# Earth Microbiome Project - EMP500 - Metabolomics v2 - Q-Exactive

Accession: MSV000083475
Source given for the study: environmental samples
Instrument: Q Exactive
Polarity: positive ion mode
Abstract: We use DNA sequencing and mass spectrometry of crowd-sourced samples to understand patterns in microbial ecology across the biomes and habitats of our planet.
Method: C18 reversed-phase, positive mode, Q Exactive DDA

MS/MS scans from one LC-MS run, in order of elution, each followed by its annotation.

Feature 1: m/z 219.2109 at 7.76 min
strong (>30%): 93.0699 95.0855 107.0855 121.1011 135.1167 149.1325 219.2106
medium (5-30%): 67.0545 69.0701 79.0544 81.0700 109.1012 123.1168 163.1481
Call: Composition C16H27+; not identified further. Confidence 1.00.
Peaks:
  67.0545 C5H7+ (loss of C11H20)
  69.0701 C5H9+ (loss of C11H18)
  79.0544 C6H7+ (loss of C10H20)
  81.0700 C6H9+ (loss of C10H18)
  93.0699 C7H9+ (loss of C9H18)
  95.0855 C7H11+ (loss of C9H16)
  107.0855 C8H11+ (loss of C8H16)
  109.1012 C8H13+ (loss of C8H14)
  121.1011 C9H13+ (loss of C7H14)
  123.1168 C9H15+ (loss of C7H12)
  135.1167 C10H15+ (loss of C6H12)
  149.1325 C11H17+ (loss of C5H10)
  163.1481 C12H19+ (loss of C4H8)
  219.2106 C16H27+ precursor

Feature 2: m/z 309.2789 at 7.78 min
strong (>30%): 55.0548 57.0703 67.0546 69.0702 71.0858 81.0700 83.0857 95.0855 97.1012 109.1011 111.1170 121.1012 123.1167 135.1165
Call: Composition C20H37O2+; not identified further. Class: Fatty Acyls. Confidence 1.00.
Peaks:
  55.0548 C4H7+
  57.0703 C4H9+
  67.0546 C5H7+
  69.0702 C5H9+
  71.0858 C5H11+
  81.0700 C6H9+
  83.0857 C6H11+
  95.0855 C7H11+
  97.1012 C7H13+
  109.1011 C8H13+
  111.1170 C8H15+ (loss of C12H22O2)
  121.1012 C9H13+ (loss of C11H24O2)
  123.1167 C9H15+ (loss of C11H22O2)
  135.1165 C10H15+ (loss of C10H22O2)

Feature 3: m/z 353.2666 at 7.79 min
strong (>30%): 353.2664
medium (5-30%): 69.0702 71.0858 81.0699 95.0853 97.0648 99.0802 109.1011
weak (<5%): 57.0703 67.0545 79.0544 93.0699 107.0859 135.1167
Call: Composition C21H37O4+; not identified further. Confidence 1.00.
Peaks:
  57.0703 C4H9+
  67.0545 C5H7+
  69.0702 C5H9+
  71.0858 C5H11+
  79.0544 C6H7+
  81.0699 C6H9+
  93.0699 C7H9+
  95.0853 C7H11+
  97.0648 C6H9O+
  99.0802 C6H11O+
  107.0859 C8H11+
  109.1011 C8H13+
  135.1167 C10H15+
  353.2664 C21H37O4+ precursor

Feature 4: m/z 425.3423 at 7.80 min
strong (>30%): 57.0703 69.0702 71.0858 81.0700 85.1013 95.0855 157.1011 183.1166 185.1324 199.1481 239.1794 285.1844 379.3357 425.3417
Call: Composition C29H45O2+; not identified further. Confidence 0.93.
Peaks:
  57.0703 C4H9+
  69.0702 C5H9+
  71.0858 C5H11+
  81.0700 C6H9+
  85.1013 C6H13+
  95.0855 C7H11+
  157.1011 C12H13+
  183.1166 C14H15+
  185.1324 C14H17+
  199.1481 C15H19+
  239.1794 C18H23+ (loss of C11H22O2)
  285.1844 C19H25O2+ (loss of C10H20)
  379.3357 C28H43+ (loss of CH2O2)
  425.3417 C29H45O2+ precursor

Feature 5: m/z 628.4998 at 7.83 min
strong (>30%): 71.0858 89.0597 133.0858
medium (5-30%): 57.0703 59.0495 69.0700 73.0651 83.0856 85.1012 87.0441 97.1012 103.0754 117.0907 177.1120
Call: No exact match. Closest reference: Polidocanol, CCCCCCCCCCCCOCCOCCOCCOCCOCCOCCOCCOCCOCCO ([M+NH4]+ 600.4681), shifted by +28.0313 (+C2H4). Ion C32H70NO10+, neutral C32H66O10. Suggests C2H4 more (chain two carbons longer, or two methyls). The link is tentative.
Peaks:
  57.0703 C4H9+
  69.0700 C5H9+
  71.0858 C5H11+
  73.0651 C4H9O+
  83.0856 C6H11+
  85.1012 C6H13+
  87.0441 C4H7O2+
  89.0597 C4H9O2+
  97.1012 C7H13+
  117.0907 C6H13O2+
  133.0858 C6H13O3+
  177.1120 C8H17O4+

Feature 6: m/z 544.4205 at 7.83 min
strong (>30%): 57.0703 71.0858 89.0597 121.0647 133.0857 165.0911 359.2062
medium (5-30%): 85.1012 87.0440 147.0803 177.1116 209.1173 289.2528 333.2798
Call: C30H58NO7+; most likely C30H54O7 as [M+NH4]+. No structure assigned. Class: Benzene and substituted derivatives. Confidence 0.99.
Peaks:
  57.0703 C4H9+
  71.0858 C5H11+
  85.1012 C6H13+
  87.0440 C4H7O2+
  121.0647 C8H9O+
  147.0803 C10H11O+
  165.0911 C10H13O2+
  209.1173 C12H17O3+
  289.2528 C20H33O+
  359.2062 C18H31O7+ (loss of C12H27N)

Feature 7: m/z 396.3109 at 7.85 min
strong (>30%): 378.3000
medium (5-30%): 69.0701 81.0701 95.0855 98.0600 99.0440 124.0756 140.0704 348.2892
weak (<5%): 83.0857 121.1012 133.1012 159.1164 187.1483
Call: Composition C23H42NO4+; not identified further. Confidence 0.97.
Peaks:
  69.0701 C5H9+
  81.0701 C6H9+
  83.0857 C6H11+
  95.0855 C7H11+
  98.0600 C5H8NO+
  99.0440 C5H7O2+
  124.0756 C7H10NO+
  133.1012 C10H13+
  140.0704 C7H10NO2+
  348.2892 C22H38NO2+ (loss of CH4O2)
  378.3000 C23H40NO3+ (loss of H2O)

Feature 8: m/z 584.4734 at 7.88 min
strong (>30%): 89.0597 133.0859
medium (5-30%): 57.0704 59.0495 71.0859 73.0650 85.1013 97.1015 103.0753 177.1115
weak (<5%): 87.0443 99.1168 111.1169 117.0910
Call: C30H66NO9+; most likely C30H62O9 as [M+NH4]+. No structure assigned. Class: Organooxygen compounds. Confidence 0.97.
Peaks:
  57.0704 C4H9+
  59.0495 C3H7O+
  71.0859 C5H11+
  73.0650 C4H9O+
  85.1013 C6H13+
  87.0443 C4H7O2+
  89.0597 C4H9O2+
  97.1015 C7H13+
  99.1168 C7H15+
  103.0753 C5H11O2+
  111.1169 C8H15+
  117.0910 C6H13O2+
  133.0859 C6H13O3+
  177.1115 C8H17O4+
Structure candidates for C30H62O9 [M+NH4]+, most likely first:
  CCCCCCCCCCCCCCOCCOCCOCCOCCOCCOCCOCCOCCO 0.50
  other 0.50

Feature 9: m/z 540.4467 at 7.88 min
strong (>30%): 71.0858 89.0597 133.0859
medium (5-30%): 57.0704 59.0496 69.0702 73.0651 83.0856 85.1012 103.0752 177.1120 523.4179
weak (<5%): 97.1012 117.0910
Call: C28H62NO8+; most likely C28H58O8 as [M+NH4]+. No structure assigned. Class: Organooxygen compounds. Confidence 0.97.
Peaks:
  57.0704 C4H9+
  59.0496 C3H7O+
  69.0702 C5H9+
  71.0858 C5H11+
  73.0651 C4H9O+
  83.0856 C6H11+
  85.1012 C6H13+
  97.1012 C7H13+
  103.0752 C5H11O2+
  117.0910 C6H13O2+
Structure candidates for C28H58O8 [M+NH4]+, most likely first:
  CCCCCCCCCCCCCCOCCOCCOCCOCCOCCOCCOCCO 0.48
  other 0.52

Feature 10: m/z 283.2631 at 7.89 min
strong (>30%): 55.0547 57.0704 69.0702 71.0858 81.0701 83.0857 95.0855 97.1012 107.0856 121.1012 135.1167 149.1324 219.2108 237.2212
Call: Composition C18H35O2+; not identified further. Class: Fatty Acyls. Confidence 1.00.
Peaks:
  55.0547 C4H7+
  57.0704 C4H9+
  69.0702 C5H9+
  71.0858 C5H11+
  81.0701 C6H9+
  83.0857 C6H11+
  95.0855 C7H11+ (loss of C11H24O2)
  97.1012 C7H13+ (loss of C11H22O2)
  107.0856 C8H11+ (loss of C10H24O2)
  121.1012 C9H13+ (loss of C9H22O2)
  135.1167 C10H15+ (loss of C8H20O2)
  149.1324 C11H17+ (loss of C7H18O2)
  219.2108 C16H27+ (loss of C2H8O2)
  237.2212 C16H29O+ (loss of C2H6O)

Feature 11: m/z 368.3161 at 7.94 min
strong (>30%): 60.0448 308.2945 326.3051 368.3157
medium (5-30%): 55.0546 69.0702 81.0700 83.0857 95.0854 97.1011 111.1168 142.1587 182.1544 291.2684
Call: Best ion formula, uncertain: C22H42NO3+. Confidence 0.81.
Peaks:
  55.0546 C4H7+
  60.0448 C2H6NO+
  69.0702 C5H9+
  81.0700 C6H9+
  83.0857 C6H11+
  95.0854 C7H11+
  97.1011 C7H13+
  111.1168 C8H15+
  142.1587 C9H20N+
  182.1544 C11H20NO+ (loss of C11H22O2)
  291.2684 C20H35O+ (loss of C2H7NO2)
  308.2945 C20H38NO+ (loss of C2H4O2)
  326.3051 C20H40NO2+ (loss of C2H2O)
  368.3157 C22H42NO3+ precursor

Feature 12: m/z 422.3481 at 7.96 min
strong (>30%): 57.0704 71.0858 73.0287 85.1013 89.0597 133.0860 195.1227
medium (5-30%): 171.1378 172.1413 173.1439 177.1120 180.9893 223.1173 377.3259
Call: C22H48NO6+; most likely C22H44O6 as [M+NH4]+. No structure assigned. Class: Carboxylic acids and derivatives. Confidence 0.93.
Peaks:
  57.0704 C4H9+
  71.0858 C5H11+
  73.0287 C3H5O2+
  85.1013 C6H13+
  171.1378 C10H19O2+
  195.1227 C8H19O5+
  223.1173 C9H19O6+ (loss of C13H29N)
  377.3259 C21H45O5+ (loss of CH3NO)
Structure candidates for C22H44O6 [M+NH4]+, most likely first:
  CCCCCCCCCCCCCOCCOCCOCCOCCOC=O (in silico) 0.20
  other 0.80

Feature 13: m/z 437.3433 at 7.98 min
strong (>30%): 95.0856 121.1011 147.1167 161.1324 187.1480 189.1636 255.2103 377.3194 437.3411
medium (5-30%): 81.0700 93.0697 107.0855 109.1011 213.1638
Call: Composition C30H45O2+; not identified further. Confidence 0.99.
Peaks:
  81.0700 C6H9+
  93.0697 C7H9+
  95.0856 C7H11+
  107.0855 C8H11+
  109.1011 C8H13+
  121.1011 C9H13+
  147.1167 C11H15+
  161.1324 C12H17+
  187.1480 C14H19+
  189.1636 C14H21+
  213.1638 C16H21+
  255.2103 C19H27+ (loss of C11H18O2)
  377.3194 C28H41+ (loss of C2H4O2)
  437.3411 C30H45O2+ precursor

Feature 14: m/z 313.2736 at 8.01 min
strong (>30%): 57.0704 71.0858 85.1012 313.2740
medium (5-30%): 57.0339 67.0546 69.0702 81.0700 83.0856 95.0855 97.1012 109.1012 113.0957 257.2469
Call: Composition C19H37O3+; not identified further. Class: Glycerolipids. Confidence 1.00.
Peaks:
  57.0339 C3H5O+
  57.0704 C4H9+
  67.0546 C5H7+
  69.0702 C5H9+
  71.0858 C5H11+
  81.0700 C6H9+
  83.0856 C6H11+
  85.1012 C6H13+
  95.0855 C7H11+
  97.1012 C7H13+
  109.1012 C8H13+
  113.0957 C7H13O+
  257.2469 C16H33O2+ (loss of C3H4O)
  313.2740 C19H37O3+ precursor

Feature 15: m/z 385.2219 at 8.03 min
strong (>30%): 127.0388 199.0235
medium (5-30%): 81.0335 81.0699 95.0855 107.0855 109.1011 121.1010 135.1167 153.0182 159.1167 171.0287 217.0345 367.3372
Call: C20H33O7+; most likely C20H32O7 as [M+H]+. No structure assigned. Confidence 0.82.
Peaks:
  81.0335 C5H5O+
  81.0699 C6H9+
  95.0855 C7H11+
  107.0855 C8H11+
  109.1011 C8H13+
  121.1010 C9H13+
  127.0388 C6H7O3+
  135.1167 C10H15+
  153.0182 C7H5O4+
  159.1167 C12H15+
  171.0287 C7H7O5+
  199.0235 C8H7O6+ (loss of C12H26O)
  217.0345 C8H9O7+ (loss of C12H24)

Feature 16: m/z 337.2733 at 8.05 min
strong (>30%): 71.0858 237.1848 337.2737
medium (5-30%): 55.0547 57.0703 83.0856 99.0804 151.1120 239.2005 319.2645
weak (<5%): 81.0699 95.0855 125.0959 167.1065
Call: Best ion formula, uncertain: C21H37O3+. Confidence 0.76.
Peaks:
  55.0547 C4H7+
  57.0703 C4H9+
  71.0858 C5H11+
  83.0856 C6H11+
  99.0804 C6H11O+
  125.0959 C8H13O+
  151.1120 C10H15O+ (loss of C11H22O2)
  167.1065 C10H15O2+ (loss of C11H22O)
  237.1848 C15H25O2+ (loss of C6H12O)
  239.2005 C15H27O2+ (loss of C6H10O)
  337.2737 C21H37O3+ precursor

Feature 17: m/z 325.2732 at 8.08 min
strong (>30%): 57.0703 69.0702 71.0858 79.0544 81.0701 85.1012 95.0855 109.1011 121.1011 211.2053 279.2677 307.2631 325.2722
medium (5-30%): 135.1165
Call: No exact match. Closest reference: 8-hydroxy-8-(3-octyloxiran-2-yl)octanoic acid, CCCCCCCCC1OC1C(O)CCCCCCC(=O)O ([M+H-H2O]+ 297.2424), shifted by +28.0313 (+C2H4). That gives C20H37O3+. Most simply C2H4 more (chain two carbons longer, or two methyls), position undetermined. The link is tentative.
Peaks:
  57.0703 C4H9+
  69.0702 C5H9+
  71.0858 C5H11+
  79.0544 C6H7+
  81.0701 C6H9+
  85.1012 C6H13+
  95.0855 C7H11+
  109.1011 C8H13+
  121.1011 C9H13+
  135.1165 C10H15+ (loss of C10H22O3)
  279.2677 C19H35O+ (loss of CH2O2)
  307.2631 C20H35O2+ (loss of H2O)
  325.2722 C20H37O3+ precursor

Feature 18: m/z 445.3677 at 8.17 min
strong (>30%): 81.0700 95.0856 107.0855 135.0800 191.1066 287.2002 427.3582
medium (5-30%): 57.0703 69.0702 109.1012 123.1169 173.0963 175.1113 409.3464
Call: C29H49O3+; most likely C29H48O3 as [M+H]+. No structure assigned. Class: Steroids and steroid derivatives. Confidence 0.95.
Peaks:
  57.0703 C4H9+
  69.0702 C5H9+
  81.0700 C6H9+
  95.0856 C7H11+
  107.0855 C8H11+
  109.1012 C8H13+
  123.1169 C9H15+
  135.0800 C9H11O+
  173.0963 C12H13O+
  175.1113 C12H15O+
  191.1066 C12H15O2+
  287.2002 C19H27O2+ (loss of C10H22O)
  409.3464 C29H45O+ (loss of 2 H2O)
  427.3582 C29H47O2+ (loss of H2O)

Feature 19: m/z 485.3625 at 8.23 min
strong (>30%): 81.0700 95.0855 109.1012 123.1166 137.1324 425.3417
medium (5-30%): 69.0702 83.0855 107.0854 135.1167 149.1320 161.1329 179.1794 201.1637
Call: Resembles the [M+H-H2O]+ spectrum of Betulinic Acid (C=C(C)C1CCC2(C(=O)O)CCC3(C)C(CCC4C5(C)CCC(O)C(C)(C)C5CCC43C)C12, m/z 439.3571); the precursor differs by +CH2O2. That gives C31H49O4+. The formula is firmer than the structure.
Peaks:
  69.0702 C5H9+
  81.0700 C6H9+
  83.0855 C6H11+
  95.0855 C7H11+
  107.0854 C8H11+
  109.1012 C8H13+
  123.1166 C9H15+
  135.1167 C10H15+
  137.1324 C10H17+
  149.1320 C11H17+
  161.1329 C12H17+
  179.1794 C13H23+
  201.1637 C15H21+

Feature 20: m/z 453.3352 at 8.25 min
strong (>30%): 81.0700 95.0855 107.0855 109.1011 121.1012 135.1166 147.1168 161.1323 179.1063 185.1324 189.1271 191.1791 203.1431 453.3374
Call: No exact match. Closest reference: Trametenolic acid, CC(C)=CCCC(C(=O)O)C1CCC2(C)C3=C(CCC12C)C1(C)CCC(O)C(C)(C)C1CC3 ([M+H-H2O]+ 439.3571), shifted by +13.9793 (+O -H2). That gives C30H45O3+. Treat the relationship as a lead only.
Peaks:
  81.0700 C6H9+
  95.0855 C7H11+
  107.0855 C8H11+
  109.1011 C8H13+
  121.1012 C9H13+
  135.1166 C10H15+
  147.1168 C11H15+
  161.1323 C12H17+
  185.1324 C14H17+
  189.1271 C13H17O+
  191.1791 C14H23+
  203.1431 C14H19O+
  453.3374 C30H45O3+ precursor
